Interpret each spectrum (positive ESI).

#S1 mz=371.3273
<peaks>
60.0812[2]
81.0701[2]
85.0285[19] "C4H5O2+"
95.0855[2]
109.1011[2]
147.1166[4]
268.2630[100] "C17H34NO+"
269.2665[19]
325.2521[3]
</peaks>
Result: Composition C21H43N2O3+; not identified further. tR 4.8 min.

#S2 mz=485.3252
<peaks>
55.0547[22]
95.0855[27] "C7H11+"
109.1012[40] "C8H13+"
119.0853[23] "C9H11+"
135.1167[32] "C10H15+"
149.0961[100] "C10H13O+"
159.1170[22] "C12H15+"
173.1325[29] "C13H17+"
175.1480[59] "C13H19+"
185.1323[30] "C14H17+"
187.1480[26] "C14H19+"
199.1480[30] "C15H19+"
217.1589[28] "C15H21O+"
233.1535[23] "C15H21O2+"
421.3102[28] "C29H41O2+ (CH2O2 + H2O lost)"
439.3204[58]
440.3241[22]
467.3151[31] "C30H43O4+ (H2O lost)"
</peaks>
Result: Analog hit: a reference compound | C=C(C)C1CCC2(C(=O)O)CCC3(C)C(CCC4C5(C)CCC(=O)C(C)(C)C5C(O)CC43C)C12 | [M+H]+ | delta +13.9793 | +O -H2. So [M+H]+ of C30H44O5. The formula is firmer than the structure. tR 4.9 min.

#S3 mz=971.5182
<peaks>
71.0494[28] "C4H7O+"
85.0285[74] "C4H5O2+"
95.0855[35] "C7H11+"
107.0853[18] "C8H11+"
109.1011[25] "C8H13+"
129.0546[25] "C6H9O3+"
135.1167[18] "C10H15+"
141.0181[69] "C6H5O4+"
149.1326[17] "C11H17+"
177.1635[15] "C13H21+"
189.1633[24] "C14H21+"
201.1639[26] "C15H21+"
203.1791[28] "C15H23+"
217.1949[17] "C16H25+"
243.2108[16] "C18H27+"
405.3515[25] "C30H45+"
423.3619[100] "C30H47O+"
424.3661[23]
</peaks>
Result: Composition C49H79O19+; not identified further. tR 4.9 min.

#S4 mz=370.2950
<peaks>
59.0609[2]
60.0812[13] "C3H10N+"
69.0703[3]
81.0700[4]
85.0285[100] "C4H5O2+"
86.0318[5]
93.0699[3]
95.0854[4] "C7H11+"
107.0854[3]
109.1012[4] "C8H13+"
121.1011[3]
144.1019[2]
191.1797[3]
209.1901[2]
268.2632[27] "C17H34NO+"
311.2204[5] "C18H31O4+ (C3H9N lost)"
370.2955[45] "precursor"
</peaks>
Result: [M+H]+ of CAR 14:1, C21H39NO4 (rule-based lipid annotation). Double-bond position and branching are not determined. tR 4.9 min.

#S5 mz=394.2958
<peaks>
55.0547[4] "C4H7+"
60.0813[18] "C3H10N+"
67.0545[7] "C5H7+"
69.0702[6] "C5H9+"
79.0542[5] "C6H7+"
81.0699[11] "C6H9+"
85.0285[100] "C4H5O2+"
93.0700[13] "C7H9+"
95.0855[14] "C7H11+"
107.0854[8] "C8H11+"
109.1012[5] "C8H13+"
121.1011[7] "C9H13+"
133.1008[4] "C10H13+"
135.1167[5] "C10H15+"
157.0498[6] "C7H9O4+"
190.1586[5] "C13H20N+"
353.1996[9]
394.2958[56] "precursor"
</peaks>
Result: Composition C23H40NO4+; not identified further. tR 4.9 min.

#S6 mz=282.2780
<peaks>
55.0547[17] "C4H7+"
56.0500[10] "C3H6N+"
57.0703[18] "C4H9+"
67.0545[18] "C5H7+"
69.0702[28] "C5H9+"
71.0858[13] "C5H11+"
81.0700[23] "C6H9+"
83.0856[32] "C6H11+"
93.0697[9] "C7H9+"
95.0855[26] "C7H11+"
97.1012[21] "C7H13+"
107.0854[11] "C8H11+"
109.1011[15] "C8H13+"
121.1009[10] "C9H13+"
123.1167[10] "C9H15+"
252.2679[13] "C17H34N+ (CH2O lost)"
264.2675[10] "C18H34N+ (H2O lost)"
282.2784[100] "precursor"
</peaks>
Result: Composition C18H36NO+; not identified further. tR 5.0 min.

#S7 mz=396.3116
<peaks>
60.0812[15] "C3H10N+"
67.0546[5] "C5H7+"
69.0703[7] "C5H9+"
71.0858[4]
81.0699[10] "C6H9+"
83.0857[7] "C6H11+"
85.0285[100] "C4H5O2+"
95.0855[9] "C7H11+"
97.1012[4] "C7H13+"
107.0853[3]
109.1011[5] "C8H13+"
121.1010[4]
133.1012[4] "C10H13+"
147.1169[5] "C11H15+"
217.1956[3]
373.2256[4]
379.3136[17]
396.3114[42] "precursor"
</peaks>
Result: Composition C23H42NO4+; not identified further. tR 5.0 min.

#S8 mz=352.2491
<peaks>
67.0545[41] "C5H7+"
71.0859[39] "C5H11+"
81.0700[73] "C6H9+"
93.0698[40] "C7H9+"
95.0855[69] "C7H11+"
97.1011[31] "C7H13+"
99.0803[26] "C6H11O+"
107.0854[46] "C8H11+"
109.1012[31] "C8H13+"
121.1012[41] "C9H13+"
125.0962[34]
135.1166[34] "C10H15+"
149.1319[32] "C11H17+"
236.1646[47] "C14H22NO2+"
243.2104[35]
261.2209[85]
334.2374[100] "C20H32NO3+ (H2O lost)"
352.2498[63] "precursor"
</peaks>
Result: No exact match. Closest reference: FA 18:3;O ([M+H]+ 295.2268), shifted by +57.0215 (+C2H3NO). So [M+H]+ of C20H33NO4. The formula is firmer than the structure. tR 5.0 min.

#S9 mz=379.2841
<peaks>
57.0704[6] "C4H9+"
67.0546[3]
69.0702[3]
70.0654[2]
71.0859[6] "C5H11+"
81.0699[9] "C6H9+"
95.0852[11] "C7H11+"
97.1013[2]
109.1009[3]
123.0440[100] "C7H7O2+"
124.0475[2]
135.1169[2]
137.0600[2]
163.0749[6] "C10H11O2+"
333.2775[6] "C22H37O2+ (CH2O2 lost)"
361.2736[45] "C23H37O3+ (H2O lost)"
362.2774[10]
379.2875[3] "precursor"
</peaks>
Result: Composition C23H39O4+; not identified further. tR 5.0 min.

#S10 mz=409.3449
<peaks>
84.0809[100] "C5H10N+"
85.0841[5]
95.0854[2]
129.1022[4]
130.0862[11] "C6H12NO2+"
147.1126[7] "C6H15N2O2+"
337.2524[4]
346.3109[7] "C23H40NO+ (CH5NO2 lost)"
347.3145[3]
355.2631[9]
356.2663[4]
373.2733[3]
409.3429[19] "precursor"
</peaks>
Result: Ion C24H45N2O3+, likely [M+H]+ of C24H44N2O3; structure open. tR 5.0 min.

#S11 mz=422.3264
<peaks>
60.0812[18] "C3H10N+"
67.0546[13] "C5H7+"
69.0701[12] "C5H9+"
81.0700[25] "C6H9+"
85.0285[100] "C4H5O2+"
95.0855[34] "C7H11+"
107.0855[10] "C8H11+"
109.1011[17] "C8H13+"
119.0855[9] "C9H11+"
121.1009[14] "C9H13+"
133.1009[8] "C10H13+"
135.1167[11] "C10H15+"
144.1015[11] "C7H14NO2+"
149.1322[8] "C11H17+"
161.1319[7] "C12H17+"
201.1638[7] "C15H21+"
203.1787[8] "C15H23+"
422.3266[62] "precursor"
</peaks>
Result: Composition C25H44NO4+; not identified further. tR 5.1 min.

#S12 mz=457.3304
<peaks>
95.0855[32] "C7H11+"
107.0854[20] "C8H11+"
109.1011[27] "C8H13+"
119.0854[20] "C9H11+"
121.1011[23] "C9H13+"
133.1011[18] "C10H13+"
149.0961[100] "C10H13O+"
161.1324[20] "C12H17+"
175.1480[26] "C13H19+"
177.1637[24] "C13H21+"
187.1480[24] "C14H19+"
189.1636[24] "C14H21+"
193.1585[20] "C13H21O+"
217.1586[19] "C15H21O+"
233.1535[18] "C15H21O2+"
393.3150[22] "C28H41O+ (CH2O2 + H2O lost)"
411.3254[35] "C28H43O2+ (CH2O2 lost)"
439.3191[20] "C29H43O3+ (H2O lost)"
</peaks>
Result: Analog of Betulonic acid (C=C(C)C1CCC2(C(=O)O)CCC3(C)C(CCC4C5(C)CCC(=O)C(C)(C)C5CCC43C)C12); mass difference +1.9793, +O -CH2. Formula C29H44O4, [M+H]+. The formula is firmer than the structure. tR 5.1 min.

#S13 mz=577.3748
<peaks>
69.0701[8] "C5H9+"
71.0860[8] "C5H11+"
81.0699[11] "C6H9+"
95.0854[14] "C7H11+"
97.0648[39] "C6H9O+"
107.0856[7] "C8H11+"
109.0648[39] "C7H9O+"
109.1012[10] "C8H13+"
141.0181[100] "C6H5O4+"
147.1168[7] "C11H15+"
159.0288[10] "C6H7O5+"
203.1428[6] "C14H19O+"
257.1900[24] "C18H25O+"
365.3205[9] "C27H41+"
383.3309[67] "C27H43O+"
384.3337[21]
401.3412[27] "C27H45O2+"
402.3441[13]
</peaks>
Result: Ion C33H53O8+, likely [M+H]+ of C33H52O8; structure open. tR 5.1 min.

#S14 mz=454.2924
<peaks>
57.0704[11] "C4H9+"
62.0605[25] "C2H8NO+"
67.0545[3]
69.0702[4]
71.0858[9] "C5H11+"
81.0700[6] "C6H9+"
83.0856[5] "C6H11+"
85.1013[7] "C6H13+"
95.0855[14] "C7H11+"
109.1012[7] "C8H13+"
121.1011[3]
123.1167[3]
155.0104[9] "C3H8O5P+"
282.2785[31] "C18H36NO+"
283.2818[6]
313.2729[100] "C19H37O3+"
314.2764[23]
393.2407[4]
</peaks>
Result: lysophosphatidylethanolamine; LPE 16:0; C21H44NO7P; [M+H]+. tR 5.1 min.

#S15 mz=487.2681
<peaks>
145.0284[23] "C9H5O2+"
177.0546[100] "C10H9O3+"
178.0580[10]
293.2110[2]
</peaks>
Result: Composition C28H39O7+; not identified further. tR 5.1 min.

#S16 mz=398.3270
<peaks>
60.0817[11] "C3H10N+"
69.0701[4]
71.0858[5] "C5H11+"
81.0700[6] "C6H9+"
83.0855[4] "C6H11+"
85.0285[90] "C4H5O2+"
85.1013[4]
95.0855[9] "C7H11+"
107.0856[4] "C8H11+"
109.1014[4] "C8H13+"
121.1010[5] "C9H13+"
135.1165[5] "C10H15+"
149.1327[4]
163.1481[4] "C12H19+"
296.2940[100] "C19H38NO+"
379.3129[10]
380.3135[4]
398.3255[40] "precursor"
</peaks>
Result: [M+H]+ of CAR 16:1, C23H43NO4 (rule-based lipid annotation). tR 5.1 min.

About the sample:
Species: Mus musculus
MS platform: Q Exactive
Method: C18 UHPLC, Q Exactive, positive mode
Material: feces
Strain: C57BL/6N
Project: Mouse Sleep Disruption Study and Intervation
